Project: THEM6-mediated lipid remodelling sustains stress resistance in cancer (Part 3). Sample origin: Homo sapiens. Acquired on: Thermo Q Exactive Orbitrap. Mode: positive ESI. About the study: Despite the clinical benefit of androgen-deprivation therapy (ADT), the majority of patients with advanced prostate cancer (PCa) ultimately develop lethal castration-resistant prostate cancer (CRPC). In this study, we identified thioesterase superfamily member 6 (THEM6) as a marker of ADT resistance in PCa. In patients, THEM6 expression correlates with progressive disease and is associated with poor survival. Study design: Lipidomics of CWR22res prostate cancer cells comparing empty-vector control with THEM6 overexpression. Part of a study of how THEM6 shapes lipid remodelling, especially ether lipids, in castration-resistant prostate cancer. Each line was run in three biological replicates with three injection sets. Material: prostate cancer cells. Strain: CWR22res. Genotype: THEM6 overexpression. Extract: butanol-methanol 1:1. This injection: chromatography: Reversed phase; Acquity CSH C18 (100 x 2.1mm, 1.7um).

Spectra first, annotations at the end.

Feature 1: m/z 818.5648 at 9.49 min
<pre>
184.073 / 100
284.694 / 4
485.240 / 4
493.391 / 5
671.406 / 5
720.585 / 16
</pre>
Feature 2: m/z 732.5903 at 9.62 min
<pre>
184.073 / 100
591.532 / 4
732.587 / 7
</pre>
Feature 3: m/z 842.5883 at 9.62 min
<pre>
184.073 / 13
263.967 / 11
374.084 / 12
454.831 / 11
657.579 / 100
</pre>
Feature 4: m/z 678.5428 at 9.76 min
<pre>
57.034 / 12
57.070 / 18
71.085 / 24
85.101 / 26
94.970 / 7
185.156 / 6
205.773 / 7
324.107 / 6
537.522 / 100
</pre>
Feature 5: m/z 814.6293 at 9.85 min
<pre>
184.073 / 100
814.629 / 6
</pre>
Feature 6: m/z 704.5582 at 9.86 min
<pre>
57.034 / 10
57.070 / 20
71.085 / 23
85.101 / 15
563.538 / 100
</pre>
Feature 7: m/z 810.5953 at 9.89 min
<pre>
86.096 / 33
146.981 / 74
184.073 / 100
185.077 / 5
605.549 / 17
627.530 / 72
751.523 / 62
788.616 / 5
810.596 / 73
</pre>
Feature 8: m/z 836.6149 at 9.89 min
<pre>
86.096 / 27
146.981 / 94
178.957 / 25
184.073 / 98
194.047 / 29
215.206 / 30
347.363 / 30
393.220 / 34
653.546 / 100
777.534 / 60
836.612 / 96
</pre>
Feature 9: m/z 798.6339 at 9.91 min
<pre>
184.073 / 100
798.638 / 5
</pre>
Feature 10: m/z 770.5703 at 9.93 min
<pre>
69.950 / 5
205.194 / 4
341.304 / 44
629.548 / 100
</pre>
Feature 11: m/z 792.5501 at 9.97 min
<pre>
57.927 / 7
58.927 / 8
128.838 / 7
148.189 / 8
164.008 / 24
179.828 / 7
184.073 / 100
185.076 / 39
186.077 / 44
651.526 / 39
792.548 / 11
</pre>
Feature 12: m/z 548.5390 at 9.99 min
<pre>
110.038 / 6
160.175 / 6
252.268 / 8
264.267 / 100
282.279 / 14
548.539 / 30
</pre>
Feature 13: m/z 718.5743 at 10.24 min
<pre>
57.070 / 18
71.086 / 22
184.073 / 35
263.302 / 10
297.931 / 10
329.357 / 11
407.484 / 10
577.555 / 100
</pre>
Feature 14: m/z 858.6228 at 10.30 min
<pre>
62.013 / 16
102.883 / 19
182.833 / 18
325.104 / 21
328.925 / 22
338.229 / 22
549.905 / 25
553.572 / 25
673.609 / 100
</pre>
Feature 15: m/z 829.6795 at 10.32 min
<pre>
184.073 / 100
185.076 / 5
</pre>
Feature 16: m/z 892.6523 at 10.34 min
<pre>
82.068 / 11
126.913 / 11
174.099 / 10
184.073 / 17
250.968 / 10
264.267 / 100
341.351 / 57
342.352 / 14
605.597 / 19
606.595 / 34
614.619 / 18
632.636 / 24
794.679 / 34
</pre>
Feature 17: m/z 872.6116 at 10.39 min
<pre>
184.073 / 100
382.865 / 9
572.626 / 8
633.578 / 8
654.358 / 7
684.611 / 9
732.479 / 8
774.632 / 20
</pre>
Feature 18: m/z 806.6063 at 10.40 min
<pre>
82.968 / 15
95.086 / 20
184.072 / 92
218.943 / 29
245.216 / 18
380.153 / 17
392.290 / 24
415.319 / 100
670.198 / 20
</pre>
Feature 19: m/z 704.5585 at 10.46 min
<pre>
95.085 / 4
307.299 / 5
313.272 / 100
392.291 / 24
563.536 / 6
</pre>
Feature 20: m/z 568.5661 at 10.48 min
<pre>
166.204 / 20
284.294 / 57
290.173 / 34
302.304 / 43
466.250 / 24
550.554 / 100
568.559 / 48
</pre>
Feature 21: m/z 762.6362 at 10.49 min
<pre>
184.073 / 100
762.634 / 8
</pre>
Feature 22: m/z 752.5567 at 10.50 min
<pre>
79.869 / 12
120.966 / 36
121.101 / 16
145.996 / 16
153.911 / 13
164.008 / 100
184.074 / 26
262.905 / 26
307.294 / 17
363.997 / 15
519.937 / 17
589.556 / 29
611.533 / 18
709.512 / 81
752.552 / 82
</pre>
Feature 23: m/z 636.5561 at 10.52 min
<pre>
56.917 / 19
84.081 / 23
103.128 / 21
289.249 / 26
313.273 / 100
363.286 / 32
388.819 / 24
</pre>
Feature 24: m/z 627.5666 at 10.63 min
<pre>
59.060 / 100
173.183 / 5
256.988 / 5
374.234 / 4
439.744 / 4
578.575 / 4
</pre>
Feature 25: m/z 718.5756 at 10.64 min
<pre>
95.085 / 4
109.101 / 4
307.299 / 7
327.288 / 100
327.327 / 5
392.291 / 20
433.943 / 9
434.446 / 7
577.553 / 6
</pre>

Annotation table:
1 (818.5648): Composition C45H82NNaO8P+; not identified further. Class: Glycerophospholipids. Another ion of the same compound would help confirm this.
2 (732.5903): Lipid PC O-33:1 (C41H82NO7P, [M+H]+); chains and positions are not fixed.
Peaks:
- 184.073: C5H15NO4P+
- 591.532: C38H71O4+ (loss of C3H12NO3P)
- 732.587: C41H83NO7P+ (precursor)
3 (842.5883): phosphatidylserine; PS 40:3; C46H84NO10P; [M+H]+. Only the total of carbons and double bonds is known.
Peaks:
- 657.579: C43H77O4+ (loss of C3H8NO6P)
4 (678.5428): Composition C37H77NO7P+; not identified further. Class: Glycerophospholipids.
Peaks:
- 57.034: C3H5O+
- 57.070: C4H9+
- 71.085: C5H11+
- 85.101: C6H13+
- 537.522: C35H69O3+ (loss of C2H8NO4P)
5 (814.6293): Ion C46H89NO8P+, likely [M+H]+ of C46H88NO8P; structure open. Class: Glycerophospholipids.
Peaks:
- 184.073: C5H15NO4P+
- 814.629: C46H89NO8P+ (precursor)
6 (704.5582): Composition C39H79NO7P+; not identified further. Class: Glycerophospholipids.
Peaks:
- 57.034: C3H5O+
- 57.070: C4H9+
- 71.085: C5H11+
- 85.101: C6H13+
- 563.538: C37H71O3+ (loss of C2H8NO4P)
7 (810.5953): Composition C44H86NNaO8P+; not identified further. Class: Glycerophospholipids.
Peaks:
- 86.096: C5H12N+
- 146.981: C2H5NaO4P+
- 605.549: C39H73O4+
- 751.523: C41H77NaO8P+ (loss of C3H9N)
- 810.596: C44H86NNaO8P+ (precursor)
8 (836.6149): Composition C46H88NNaO8P+; not identified further. Class: Glycerophospholipids. Another ion of the same compound would help confirm this.
Peaks:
- 86.096: C5H12N+
- 146.981: C2H5NaO4P+
- 777.534: C43H79NaO8P+ (loss of C3H9N)
- 836.612: C46H88NNaO8P+ (precursor)
9 (798.6339): Ion C46H89NO7P+, likely [M+H]+ of C46H88NO7P; structure open. Class: Glycerophospholipids.
Peaks:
- 184.073: C5H15NO4P+
- 798.638: C46H89NO7P+ (precursor)
10 (770.5703): PE 38:3, C43H80NO8P, [M+H]+; phosphatidylethanolamine by its class-specific fragments. Sum composition; the individual chains are not resolved.
Peaks:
- 205.194: C15H25+
- 341.304: C21H41O3+
- 629.548: C41H73O4+ (loss of C2H8NO4P)
11 (792.5501): Composition C43H80NNaO8P+; not identified further. Class: Glycerophospholipids. Another ion of the same compound would help confirm this.
Peaks:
- 164.008: C2H8NNaO4P+
- 792.548: C43H80NNaO8P+ (precursor)
12 (548.5390): Composition C36H70NO2+; not identified further. Class: Sphingolipids.
Peaks:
- 252.268: C17H34N+
- 264.267: C18H34N+
- 282.279: C18H36NO+
- 548.539: C36H70NO2+ (precursor)
13 (718.5743): Composition C40H81NO7P+; not identified further. Class: Glycerophospholipids.
Peaks:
- 57.070: C4H9+
- 71.086: C5H11+
- 184.073: C5H15NO4P+
- 577.555: C38H73O3+ (loss of C2H8NO4P)
14 (858.6228): [M+H]+ of PS 41:2, C47H88NO10P (rule-based lipid annotation).
Peaks:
- 325.104: C12H22O8P+
- 673.609: C44H81O4+ (loss of C3H8NO6P)
15 (829.6795): Composition C47H94N2O7P+; not identified further.
Peaks:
- 184.073: C5H15NO4P+
16 (892.6523): Not annotated.
17 (872.6116): Precursor ion composition C51H87NO8P+; no structure assigned.
Peaks:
- 184.073: C5H15NO4P+
- 633.578: C41H77O4+
18 (806.6063): Composition C47H85NO7P+; not identified further. Class: Glycerophospholipids.
Peaks:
- 95.086: C7H11+
- 184.072: C5H15NO4P+
- 392.290: C20H43NO4P+
- 415.319: C27H43O3+
19 (704.5585): PE O-34:1, C39H78NO7P, [M+H]+ (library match). Belongs to ether phosphatidylethanolamine.
Peaks:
- 95.085: C7H11+
- 313.272: C19H37O3+
- 392.291: C20H43NO4P+
20 (568.5661): Ion C36H74NO3+, likely [M+H]+ of C36H73NO3; structure open. Class: Sphingolipids.
Peaks:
- 284.294: C18H38NO+
- 302.304: C18H40NO2+
- 550.554: C36H72NO2+ (loss of H2O)
- 568.559: C36H74NO3+ (precursor)
21 (762.6362): Composition C43H89NO7P+; not identified further.
Peaks:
- 184.073: C5H15NO4P+
- 762.634: C43H89NO7P+ (precursor)
22 (752.5567): Composition C41H80NNaO7P+; not identified further. Class: Glycerophospholipids.
Peaks:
- 121.101: C9H13+
- 164.008: C2H8NNaO4P+
- 589.556: C39H73O3+ (loss of C2H7NNaO4P)
- 611.533: C39H72NaO3+ (loss of C2H8NO4P)
- 709.512: C39H75NaO7P+ (loss of C2H5N)
- 752.552: C41H80NNaO7P+ (precursor)
23 (636.5561): Composition C39H74NO5+; not identified further. Class: Glycerolipids.
Peaks:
- 313.273: C19H37O3+
24 (627.5666): Composition C37H75N2O5+; not identified further. Another ion of the same compound would help confirm this.
Peaks:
- 59.060: C2H7N2+
25 (718.5756): Ion C40H81NO7P+, likely [M+H]+ of C40H80NO7P; structure open. Class: Glycerophospholipids.
Peaks:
- 95.085: C7H11+
- 109.101: C8H13+
- 307.299: C21H39O+
- 327.288: C20H39O3+
- 392.291: C20H43NO4P+
- 577.553: C38H73O3+ (loss of C2H8NO4P)
